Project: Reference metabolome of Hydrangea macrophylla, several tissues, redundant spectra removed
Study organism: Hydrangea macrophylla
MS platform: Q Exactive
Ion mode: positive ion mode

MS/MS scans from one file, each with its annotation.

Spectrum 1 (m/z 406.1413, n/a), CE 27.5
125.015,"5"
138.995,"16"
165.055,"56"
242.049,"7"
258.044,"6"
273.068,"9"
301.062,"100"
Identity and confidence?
The ion is C21H25ClNO5+. Likely class: Benzene and substituted derivatives.
Peak assignments: 125.015: C7H6Cl+ | 138.995: C7H4ClO+ | 165.055: C9H9O3+ | 273.068: C16H14ClO2+ | 301.062: C17H14ClO3+

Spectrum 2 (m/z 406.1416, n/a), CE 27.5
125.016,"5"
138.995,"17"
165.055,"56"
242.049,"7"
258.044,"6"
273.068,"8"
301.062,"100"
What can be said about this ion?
The ion is C21H25ClNO5+. Likely class: Benzene and substituted derivatives.
Peak assignments: 125.016: C7H6Cl+ | 138.995: C7H4ClO+ | 165.055: C9H9O3+ | 273.068: C16H14ClO2+ | 301.062: C17H14ClO3+

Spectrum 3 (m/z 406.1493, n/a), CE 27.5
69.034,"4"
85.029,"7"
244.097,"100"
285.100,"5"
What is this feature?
The ion is C20H24NO8+.
Peak assignments: 69.034: C4H5O+ | 85.029: C4H5O2+ | 244.097: C14H14NO3+

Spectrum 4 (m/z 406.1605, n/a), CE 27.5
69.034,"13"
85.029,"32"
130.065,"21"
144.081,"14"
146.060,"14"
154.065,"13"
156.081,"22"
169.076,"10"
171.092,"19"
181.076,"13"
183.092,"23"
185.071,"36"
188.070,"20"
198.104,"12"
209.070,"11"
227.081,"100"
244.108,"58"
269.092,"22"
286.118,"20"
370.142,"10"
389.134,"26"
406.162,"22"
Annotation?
Ion C19H24N3O7+, likely [M+H]+ of C19H23N3O7; structure open.
Peak assignments: 69.034: C4H5O+ | 85.029: C4H5O2+ | 130.065: C9H8N+ | 144.081: C10H10N+ | 146.060: C9H8NO+ | 154.065: C11H8N+ | 156.081: C11H10N+ | 169.076: C11H9N2+ | 171.092: C11H11N2+ | 181.076: C12H9N2+ | 183.092: C12H11N2+ | 185.071: C11H9N2O+ | 188.070: C11H10NO2+ | 198.104: C14H14O+• | 227.081: C13H11N2O2+ | 244.108: C13H14N3O2+ | 269.092: C15H13N2O3+ | 370.142: C19H20N3O5+ (loss of 2 H2O) | 389.134: C19H21N2O7+ (loss of NH3) | 406.162: C19H24N3O7+ (precursor)

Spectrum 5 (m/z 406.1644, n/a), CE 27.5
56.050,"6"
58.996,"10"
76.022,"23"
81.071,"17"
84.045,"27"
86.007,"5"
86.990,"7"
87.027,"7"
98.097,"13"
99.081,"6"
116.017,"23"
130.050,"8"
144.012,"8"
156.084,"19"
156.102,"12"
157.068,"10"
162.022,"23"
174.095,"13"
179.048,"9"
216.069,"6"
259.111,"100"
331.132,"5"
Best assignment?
Ion C16H28N3O7S+, likely [M+H]+ of C16H27N3O7S; structure open. Likely class: Carboxylic acids and derivatives.
Structure candidates for C16H27N3O7S [M+H]+, most likely first: 0.30 CCCC(CC=O)SCC(NC(=O)CCC(N)C(=O)O)C(=O)NCC(=O)O | 0.70 not listed
Peak assignments: 56.050: C3H6N+ | 58.996: C2H3S+ | 76.022: C2H6NS+ | 81.071: C6H9+ | 84.045: C4H6NO+ | 86.007: C3H4NS+ | 86.990: C3H3OS+ | 87.027: C4H7S+ | 98.097: C6H12N+ | 99.081: C6H11O+ | 116.017: C4H6NOS+ | 130.050: C5H8NO3+ | 144.012: C5H6NO2S+ | 156.084: C8H14NS+ | 156.102: C8H14NO2+ | 157.068: C8H13OS+ | 162.022: C5H8NO3S+ | 174.095: C8H16NOS+ | 179.048: C5H11N2O3S+ | 216.069: C9H14NO3S+ | 259.111: C11H19N2O3S+ | 331.132: C14H23N2O5S+ (loss of C2H5NO2)
